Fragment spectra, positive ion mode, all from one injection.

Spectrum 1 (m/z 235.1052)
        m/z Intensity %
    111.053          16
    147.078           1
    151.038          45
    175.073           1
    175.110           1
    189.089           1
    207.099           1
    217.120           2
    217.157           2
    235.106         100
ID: No annotation. Eluted at 1.5 min.

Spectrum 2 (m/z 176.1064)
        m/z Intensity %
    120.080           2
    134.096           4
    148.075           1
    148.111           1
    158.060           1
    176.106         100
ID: The ion is C11H14NO+. Confidence 1.00. Eluted at 1.5 min.

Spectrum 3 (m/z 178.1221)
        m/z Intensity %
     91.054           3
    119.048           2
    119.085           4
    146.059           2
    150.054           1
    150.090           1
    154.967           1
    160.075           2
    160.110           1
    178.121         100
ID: The ion is C11H16NO+. Confidence 0.91. Eluted at 1.7 min.

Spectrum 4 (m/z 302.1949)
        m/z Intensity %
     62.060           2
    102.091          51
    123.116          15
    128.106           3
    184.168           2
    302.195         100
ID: Ion C15H28NO5+, likely [M+H]+ of C15H27NO5; structure open. Confidence 0.97. Eluted at 1.9 min.
Possible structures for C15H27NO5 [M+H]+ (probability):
CC1(C)CC(OC(=O)CCC(=O)O)CC(C)(C)N1CCO 0.62
CC1(C)CC(O)CC(C)(C)N1CCOC(=O)CCC(=O)O 0.05
CCON1C(C)(C)CC(OC(=O)CCC(=O)O)CC1(C)C 0.04
CC(O)N1C(C)(C)CC(OC(=O)CCC(=O)O)CC1(C)C 0.03
something else 0.26

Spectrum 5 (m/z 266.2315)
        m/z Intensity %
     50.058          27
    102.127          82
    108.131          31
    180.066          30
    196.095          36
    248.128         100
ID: Unknown. Eluted at 1.9 min.

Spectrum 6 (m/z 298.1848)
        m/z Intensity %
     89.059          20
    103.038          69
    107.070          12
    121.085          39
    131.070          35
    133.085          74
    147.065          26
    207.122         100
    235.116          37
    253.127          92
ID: Ion C12H28NO7+, likely [M+NH4]+ of C12H24O7; structure open. Class: Carboxylic acids and derivatives. Confidence 0.97. Eluted at 2.2 min.
Possible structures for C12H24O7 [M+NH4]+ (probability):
CCOC(=O)COCCOCCOCCOCCO 0.48
something else 0.52

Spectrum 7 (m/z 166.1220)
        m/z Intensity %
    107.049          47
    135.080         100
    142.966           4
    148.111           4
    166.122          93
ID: The ion is C10H16NO+. Class: Benzene and substituted derivatives. Confidence 1.00. Eluted at 2.3 min.

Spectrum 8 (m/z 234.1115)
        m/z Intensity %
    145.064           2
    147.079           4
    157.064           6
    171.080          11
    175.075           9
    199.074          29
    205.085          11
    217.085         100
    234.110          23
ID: The ion is C13H16NO3+. Confidence 1.00. Eluted at 2.3 min.

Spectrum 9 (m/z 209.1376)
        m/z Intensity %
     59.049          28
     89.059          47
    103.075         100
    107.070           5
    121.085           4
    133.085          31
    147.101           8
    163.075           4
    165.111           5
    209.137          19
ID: The ion is C9H21O5+. Class: Organooxygen compounds. Confidence 1.00. Eluted at 2.4 min.

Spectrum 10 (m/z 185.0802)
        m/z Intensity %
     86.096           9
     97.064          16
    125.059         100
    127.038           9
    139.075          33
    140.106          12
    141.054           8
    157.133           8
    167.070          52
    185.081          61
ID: Ion C9H13O4+, likely [M+H]+ of C9H12O4; structure open. Confidence 0.79. Eluted at 2.4 min.

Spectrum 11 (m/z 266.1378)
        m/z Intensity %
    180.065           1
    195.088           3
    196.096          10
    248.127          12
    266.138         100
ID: The ion is C14H20NO4+. Confidence 0.99. Eluted at 3.3 min.

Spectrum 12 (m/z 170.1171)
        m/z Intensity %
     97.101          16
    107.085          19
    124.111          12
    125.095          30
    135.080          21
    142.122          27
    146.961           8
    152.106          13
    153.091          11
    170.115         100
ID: The ion is C9H16NO2+. Confidence 1.00. Eluted at 3.5 min.

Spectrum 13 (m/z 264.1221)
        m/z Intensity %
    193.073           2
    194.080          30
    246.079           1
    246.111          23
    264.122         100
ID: Ion C14H18NO4+, likely [M+H]+ of C14H17NO4; structure open. Confidence 0.91. Eluted at 3.6 min.
Possible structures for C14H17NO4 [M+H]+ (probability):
N-(7-acetyl-2,3-dihydro-1,4-benzodioxin-6-yl)butanamide, CCCC(=O)Nc1cc2c(cc1C(C)=O)OCCO2 0.11
something else 0.89

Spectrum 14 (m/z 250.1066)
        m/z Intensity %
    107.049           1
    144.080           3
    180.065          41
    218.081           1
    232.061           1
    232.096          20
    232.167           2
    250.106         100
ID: The ion is C13H16NO4+. Confidence 0.99. Eluted at 3.7 min.

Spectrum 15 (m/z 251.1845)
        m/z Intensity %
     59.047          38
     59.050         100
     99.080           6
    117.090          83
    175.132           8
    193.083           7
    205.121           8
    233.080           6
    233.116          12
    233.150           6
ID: Ion C12H27O5+, likely [M+H]+ of C12H26O5; structure open. Confidence 0.93. Eluted at 4.2 min.
Possible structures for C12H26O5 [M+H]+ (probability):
Tetrapropylene glycol, CC(O)COC(C)COC(C)COC(C)CO 0.20
CC(O)COCC(C)OC(C)COCC(C)O 0.05
CC(O)COC(C)COCC(C)OCC(C)O 0.04
1-[2-[2-(2-hydroxypropoxy)propoxy]propoxy]propan-2-ol, CC(O)COCC(C)OCC(C)OCC(C)O 0.04
something else 0.67

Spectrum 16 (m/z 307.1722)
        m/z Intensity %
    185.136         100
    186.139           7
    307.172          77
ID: No annotation. Eluted at 4.2 min.

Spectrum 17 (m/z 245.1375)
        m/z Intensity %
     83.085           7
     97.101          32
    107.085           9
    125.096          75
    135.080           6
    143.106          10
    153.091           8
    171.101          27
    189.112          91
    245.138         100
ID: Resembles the [M+H]+ spectrum of Diethyl 2-methyl-3-oxosuccinate (CCOC(=O)C(=O)C(C)C(=O)OCC, m/z 203.0914); the precursor differs by +C3H6. That gives C12H20O5 ([M+H]+). Treat the relationship as a lead only. Eluted at 4.3 min.

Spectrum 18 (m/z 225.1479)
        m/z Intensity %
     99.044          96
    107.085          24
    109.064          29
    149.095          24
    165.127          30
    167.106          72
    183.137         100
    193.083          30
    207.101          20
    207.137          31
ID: The ion is C13H21O3+. Confidence 1.00. Eluted at 4.7 min.

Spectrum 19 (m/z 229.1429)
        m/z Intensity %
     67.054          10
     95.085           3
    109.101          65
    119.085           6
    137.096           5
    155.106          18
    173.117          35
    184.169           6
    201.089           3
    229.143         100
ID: Ion C12H21O4+, likely [M+H]+ of C12H20O4; structure open. Confidence 0.90. Eluted at 4.7 min.

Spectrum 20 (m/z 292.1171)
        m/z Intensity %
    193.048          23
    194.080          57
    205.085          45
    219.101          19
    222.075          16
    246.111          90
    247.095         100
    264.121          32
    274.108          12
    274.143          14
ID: Ion C15H18NO5+, likely [M+H]+ of C15H17NO5; structure open. Confidence 0.85. Eluted at 4.7 min.

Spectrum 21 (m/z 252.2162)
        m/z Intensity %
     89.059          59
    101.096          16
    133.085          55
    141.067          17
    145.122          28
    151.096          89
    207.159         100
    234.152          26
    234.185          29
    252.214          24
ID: Ion C12H30NO4+, likely [M+NH4]+ of C12H26O4; structure open. Class: Organooxygen compounds. Confidence 0.93. Eluted at 4.8 min.

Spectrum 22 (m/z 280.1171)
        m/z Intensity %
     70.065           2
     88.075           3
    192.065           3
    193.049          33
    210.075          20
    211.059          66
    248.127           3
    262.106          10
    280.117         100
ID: The ion is C14H18NO5+. Confidence 0.99. Eluted at 4.8 min.

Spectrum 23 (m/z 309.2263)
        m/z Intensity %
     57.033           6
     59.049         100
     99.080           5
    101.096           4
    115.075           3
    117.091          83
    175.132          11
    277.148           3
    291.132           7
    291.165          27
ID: The ion is C15H33O6+. Class: Organooxygen compounds. Confidence 1.00. Eluted at 5.0 min.

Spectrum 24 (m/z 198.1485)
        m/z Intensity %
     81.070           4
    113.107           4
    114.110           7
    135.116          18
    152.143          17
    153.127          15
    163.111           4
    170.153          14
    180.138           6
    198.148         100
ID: The ion is C11H20NO2+. Confidence 1.00. Eluted at 5.0 min.

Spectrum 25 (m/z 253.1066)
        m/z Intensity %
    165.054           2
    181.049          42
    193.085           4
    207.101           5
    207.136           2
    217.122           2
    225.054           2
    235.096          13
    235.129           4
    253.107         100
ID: Ion C13H17O5+, likely [M+H]+ of C13H16O5; structure open. Confidence 0.80. Eluted at 5.0 min.

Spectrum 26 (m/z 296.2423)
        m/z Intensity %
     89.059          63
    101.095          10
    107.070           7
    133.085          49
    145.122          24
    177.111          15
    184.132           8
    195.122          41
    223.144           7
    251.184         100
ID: Ion C14H34NO5+, likely [M+NH4]+ of C14H30O5; structure open. Confidence 0.98. Eluted at 5.1 min.
Possible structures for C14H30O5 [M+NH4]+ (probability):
1-[2-[2-[2-(2-ethoxyethoxy)ethoxy]ethoxy]ethoxy]butane, CCCCOCCOCCOCCOCCOCC 0.36
something else 0.64

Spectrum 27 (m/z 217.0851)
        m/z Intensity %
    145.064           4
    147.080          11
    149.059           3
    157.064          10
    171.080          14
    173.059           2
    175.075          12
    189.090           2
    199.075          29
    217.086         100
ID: Ion C13H13O3+, likely [M+H]+ of C13H12O3; structure open. Confidence 0.86. Eluted at 5.2 min.

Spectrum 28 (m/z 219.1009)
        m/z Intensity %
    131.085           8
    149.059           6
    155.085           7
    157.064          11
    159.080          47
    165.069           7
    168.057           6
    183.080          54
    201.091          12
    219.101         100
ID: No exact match. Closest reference: 8-hydroxy-3-(4-oxopentyl)-3,4-dihydroisochromen-1-one, CC(=O)CCCC1Cc2cccc(O)c2C(=O)O1 ([M+H-H2O]+ 231.1016), shifted by -12.0000 (-C). That gives C13H15O3+. Treat the relationship as a lead only. Eluted at 5.2 min.

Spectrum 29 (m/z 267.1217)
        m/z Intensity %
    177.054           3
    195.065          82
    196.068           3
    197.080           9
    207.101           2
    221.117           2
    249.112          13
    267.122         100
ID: Ion C14H19O5+, likely [M+H]+ of C14H18O5; structure open. Confidence 0.89. Eluted at 5.2 min.

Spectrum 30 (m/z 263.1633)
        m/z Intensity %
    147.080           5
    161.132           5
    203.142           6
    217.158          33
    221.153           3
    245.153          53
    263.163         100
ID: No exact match. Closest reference: Terrecyclic Acid, C=C1C(=O)CC2C3CCC(C(=O)O)C12CC3(C)C ([M+H]+ 249.1485), shifted by +14.0157 (+CH2). So [M+H]+ of C16H22O3. The scaffold is a hypothesis. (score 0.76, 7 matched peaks). Eluted at 5.2 min.

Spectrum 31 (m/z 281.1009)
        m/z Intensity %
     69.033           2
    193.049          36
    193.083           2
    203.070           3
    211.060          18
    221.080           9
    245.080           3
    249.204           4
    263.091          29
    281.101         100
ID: Ion C14H17O6+, likely [M+H]+ of C14H16O6; structure open. Confidence 0.81. Eluted at 5.4 min.

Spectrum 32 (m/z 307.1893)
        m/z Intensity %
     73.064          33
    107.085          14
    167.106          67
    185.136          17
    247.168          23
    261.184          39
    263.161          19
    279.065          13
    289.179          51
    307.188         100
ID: Ion C18H27O4+, likely [M+H]+ of C18H26O4; structure open. Confidence 0.75. Eluted at 5.4 min.

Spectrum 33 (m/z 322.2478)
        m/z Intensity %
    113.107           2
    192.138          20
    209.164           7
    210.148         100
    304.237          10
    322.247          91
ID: Ion C18H32N3O2+, likely [M+H]+ of C18H31N3O2; structure open. Confidence 0.76. Eluted at 5.5 min.

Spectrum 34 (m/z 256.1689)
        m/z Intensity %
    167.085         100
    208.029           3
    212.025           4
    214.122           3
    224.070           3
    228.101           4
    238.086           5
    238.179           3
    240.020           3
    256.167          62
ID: The ion is C17H22NO+. Class: Benzene and substituted derivatives. Confidence 0.99. Eluted at 5.5 min.

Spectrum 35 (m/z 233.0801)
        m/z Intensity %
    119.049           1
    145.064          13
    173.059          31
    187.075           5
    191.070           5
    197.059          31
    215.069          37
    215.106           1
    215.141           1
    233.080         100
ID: The ion is C13H13O4+. Confidence 1.00. Eluted at 5.7 min.

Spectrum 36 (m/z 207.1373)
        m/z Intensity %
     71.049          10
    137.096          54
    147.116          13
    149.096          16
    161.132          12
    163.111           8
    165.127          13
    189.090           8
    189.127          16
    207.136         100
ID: The ion is C13H19O2+. Confidence 0.99. Eluted at 5.7 min.

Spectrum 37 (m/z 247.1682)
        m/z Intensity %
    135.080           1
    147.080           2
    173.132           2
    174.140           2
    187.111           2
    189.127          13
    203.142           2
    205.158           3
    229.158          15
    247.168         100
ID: The ion is C16H23O2+. Confidence 1.00. Eluted at 5.7 min.

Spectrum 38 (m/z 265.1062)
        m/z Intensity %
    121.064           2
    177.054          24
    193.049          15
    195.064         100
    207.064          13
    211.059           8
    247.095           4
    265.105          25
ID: The ion is C14H17O5+. Confidence 0.99. Eluted at 5.9 min.

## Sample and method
Source given for the study: environmental samples
Acquired on: LTQ Orbitrap Elite
Site: Border Field
Material: aerosol
Setting: coastal air
Latitude and longitude as deposited: 32.54 N, 117.12 W
Method: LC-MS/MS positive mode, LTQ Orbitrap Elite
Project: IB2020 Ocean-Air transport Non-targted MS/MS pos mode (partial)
